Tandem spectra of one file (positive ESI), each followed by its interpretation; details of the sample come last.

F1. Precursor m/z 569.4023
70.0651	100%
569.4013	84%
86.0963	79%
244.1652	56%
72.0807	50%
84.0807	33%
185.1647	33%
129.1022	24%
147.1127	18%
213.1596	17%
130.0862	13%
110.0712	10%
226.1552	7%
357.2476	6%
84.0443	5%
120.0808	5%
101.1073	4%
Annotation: Ion C28H53N6O6+, likely [M+H]+ of C28H52N6O6; structure open. Likely class: Polypeptides. tR 224 s.
Peaks:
  569.4013 = C28H53N6O6+ (precursor)
  244.1652 = C11H22N3O3+
  226.1552 = C11H20N3O2+
  213.1596 = C11H21N2O2+
  185.1647 = C10H21N2O+
  147.1127 = C6H15N2O2+
  130.0862 = C6H12NO2+
  129.1022 = C6H13N2O+
  120.0808 = C8H10N+
  110.0712 = C5H8N3+
  101.1073 = C5H13N2+
  86.0963 = C5H12N+
  84.0807 = C5H10N+
  84.0443 = C4H6NO+
  72.0807 = C4H10N+
  70.0651 = C4H8N+

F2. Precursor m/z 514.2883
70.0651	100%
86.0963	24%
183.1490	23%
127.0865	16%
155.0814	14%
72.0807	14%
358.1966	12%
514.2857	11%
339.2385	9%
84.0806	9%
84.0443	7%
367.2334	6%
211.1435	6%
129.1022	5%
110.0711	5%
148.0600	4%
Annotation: Ion C23H40N5O8+, likely [M+H]+ of C23H39N5O8; structure open. Likely class: Polypeptides. tR 220 s.
Candidates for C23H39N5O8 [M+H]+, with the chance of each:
  CCC(C)C(NC(=O)C1CCCN1C(=O)CNC(=O)C(N)C(C)C)C(=O)NC(CCC(=O)O)C(=O)O (in silico), p=18%
  none of these, p=82%
Peaks:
  514.2857 = C23H40N5O8+ (precursor)
  358.1966 = C16H28N3O6+ (C7H12N2O2 lost)
  211.1435 = C11H19N2O2+
  183.1490 = C10H19N2O+
  155.0814 = C7H11N2O2+
  148.0600 = C5H10NO4+
  129.1022 = C6H13N2O+
  127.0865 = C6H11N2O+
  110.0711 = C5H8N3+
  86.0963 = C5H12N+
  84.0806 = C5H10N+
  84.0443 = C4H6NO+
  72.0807 = C4H10N+
  70.0651 = C4H8N+

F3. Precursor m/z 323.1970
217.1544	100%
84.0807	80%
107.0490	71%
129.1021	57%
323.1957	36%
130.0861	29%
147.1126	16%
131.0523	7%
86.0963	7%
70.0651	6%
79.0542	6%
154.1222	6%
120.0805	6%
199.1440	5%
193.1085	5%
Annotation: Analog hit: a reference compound | CC(=O)NC(CCCCNCc1ccccc1O)C(=O)O | [M+H]+ | delta +28.0313 | +C2H4. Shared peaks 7, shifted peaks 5. That gives C17H26N2O4 ([M+H]+). Treat the relationship as a lead only. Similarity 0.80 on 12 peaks. tR 226 s.
Peaks:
  323.1957 = C17H27N2O4+ (precursor)
  217.1544 = C10H21N2O3+ (C7H6O lost)
  199.1440 = C10H19N2O2+ (C7H8O2 lost)
  154.1222 = C9H16NO+ (C8H11NO3 lost)
  147.1126 = C6H15N2O2+ (C11H12O2 lost)
  130.0861 = C6H12NO2+ (C11H15NO2 lost)
  129.1021 = C6H13N2O+ (C11H14O3 lost)
  120.0805 = C8H10N+
  107.0490 = C7H7O+
  84.0807 = C5H10N+

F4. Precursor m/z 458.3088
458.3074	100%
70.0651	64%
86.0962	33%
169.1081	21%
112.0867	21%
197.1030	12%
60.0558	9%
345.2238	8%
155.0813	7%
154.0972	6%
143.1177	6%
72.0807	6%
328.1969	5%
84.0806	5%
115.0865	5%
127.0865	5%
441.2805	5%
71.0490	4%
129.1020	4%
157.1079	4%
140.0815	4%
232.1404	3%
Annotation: Ion C20H40N7O5+, likely [M+H]+ of C20H39N7O5; structure open. tR 222 s.
Peaks:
  458.3074 = C20H40N7O5+ (precursor)
  441.2805 = C20H37N6O5+ (NH3 lost)
  345.2238 = C14H29N6O4+ (C6H11NO lost)
  328.1969 = C14H26N5O4+ (C6H14N2O lost)
  232.1404 = C8H18N5O3+
  197.1030 = C8H13N4O2+
  169.1081 = C7H13N4O+
  157.1079 = C6H13N4O+
  155.0813 = C7H11N2O2+
  154.0972 = C7H12N3O+
  143.1177 = C7H15N2O+
  140.0815 = C6H10N3O+
  129.1020 = C6H13N2O+
  127.0865 = C6H11N2O+
  115.0865 = C5H11N2O+
  112.0867 = C5H10N3+
  86.0962 = C5H12N+
  84.0806 = C5H10N+
  72.0807 = C4H10N+
  71.0490 = C4H7O+
  70.0651 = C4H8N+

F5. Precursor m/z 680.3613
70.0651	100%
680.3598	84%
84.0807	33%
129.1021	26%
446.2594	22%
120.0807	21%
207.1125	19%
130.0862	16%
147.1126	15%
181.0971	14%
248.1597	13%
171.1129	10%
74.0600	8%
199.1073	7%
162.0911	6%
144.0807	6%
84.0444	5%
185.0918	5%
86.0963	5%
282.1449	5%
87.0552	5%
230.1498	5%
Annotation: Ion C31H50N7O10+, likely [M+H]+ of C31H49N7O10; structure open. Likely class: Polypeptides. tR 194 s.
Candidates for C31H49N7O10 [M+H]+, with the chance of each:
  CC(O)C(NC(=O)C(NC(=O)C1CCCN1C(=O)C(Cc1ccccc1)NC(=O)C(N)CO)C(C)O)C(=O)NC(CCCCN)C(=O)O (in silico), p=19%
  none of these, p=81%
Peaks:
  680.3598 = C31H50N7O10+ (precursor)
  446.2594 = C19H36N5O7+
  248.1597 = C10H22N3O4+
  230.1498 = C10H20N3O3+
  207.1125 = C11H15N2O2+
  199.1073 = C9H15N2O3+
  185.0918 = C8H13N2O3+
  181.0971 = C9H13N2O2+
  171.1129 = C8H15N2O2+
  162.0911 = C10H12NO+
  147.1126 = C6H15N2O2+
  144.0807 = C10H10N+
  130.0862 = C6H12NO2+
  129.1021 = C6H13N2O+
  120.0807 = C8H10N+
  87.0552 = C3H7N2O+
  86.0963 = C5H12N+
  84.0807 = C5H10N+
  84.0444 = C4H6NO+
  74.0600 = C3H8NO+
  70.0651 = C4H8N+

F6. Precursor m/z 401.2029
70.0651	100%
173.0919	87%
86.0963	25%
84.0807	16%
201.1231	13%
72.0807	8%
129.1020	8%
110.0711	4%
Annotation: Ion C17H29N4O7+, likely [M+H]+ of C17H28N4O7; structure open. Likely class: Polypeptides. tR 200 s.
Candidates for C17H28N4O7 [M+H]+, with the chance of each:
  CC(C)CC(N)C(=O)NC(CC(=O)O)C(=O)N1CCCC1C(=O)NCC(=O)O (in silico), p=5%
  CC(C)CC(NC(=O)C(N)CC(=O)O)C(=O)N1CCCC1C(=O)NCC(=O)O (in silico), p=4%
  CCC(C)C(NC(=O)C(N)CC(=O)O)C(=O)N1CCCC1C(=O)NCC(=O)O (in silico), p=3%
  none of these, p=88%
Peaks:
  201.1231 = C9H17N2O3+
  173.0919 = C7H13N2O3+
  129.1020 = C6H13N2O+
  110.0711 = C5H8N3+
  86.0963 = C5H12N+
  84.0807 = C5H10N+
  72.0807 = C4H10N+
  70.0651 = C4H8N+

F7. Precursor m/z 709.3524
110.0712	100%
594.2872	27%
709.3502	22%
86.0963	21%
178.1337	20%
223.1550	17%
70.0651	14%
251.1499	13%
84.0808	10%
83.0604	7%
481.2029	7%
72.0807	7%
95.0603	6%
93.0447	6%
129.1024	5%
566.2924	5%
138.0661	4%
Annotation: Ion C31H49N8O11+, likely [M+H]+ of C31H48N8O11; structure open. tR 228 s.
Peaks:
  709.3502 = C31H49N8O11+ (precursor)
  594.2872 = C26H40N7O9+ (C5H9NO2 lost)
  566.2924 = C25H40N7O8+ (C6H9NO3 lost)
  481.2029 = C20H29N6O8+
  251.1499 = C12H19N4O2+
  223.1550 = C11H19N4O+
  178.1337 = C10H16N3+
  138.0661 = C6H8N3O+
  129.1024 = C6H13N2O+
  110.0712 = C5H8N3+
  95.0603 = C5H7N2+
  93.0447 = C5H5N2+
  86.0963 = C5H12N+
  84.0808 = C5H10N+
  83.0604 = C4H7N2+
  72.0807 = C4H10N+
  70.0651 = C4H8N+

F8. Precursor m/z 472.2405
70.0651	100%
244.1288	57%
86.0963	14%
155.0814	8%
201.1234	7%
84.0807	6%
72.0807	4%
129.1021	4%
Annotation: Composition C20H34N5O8+; not identified further. tR 212 s.
Peaks:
  244.1288 = C10H18N3O4+
  201.1234 = C9H17N2O3+
  155.0814 = C7H11N2O2+
  129.1021 = C6H13N2O+
  86.0963 = C5H12N+
  84.0807 = C5H10N+
  72.0807 = C4H10N+
  70.0651 = C4H8N+

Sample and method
Organism or sample type: Mus musculus
Mass spectrometer: Q Exactive
Study: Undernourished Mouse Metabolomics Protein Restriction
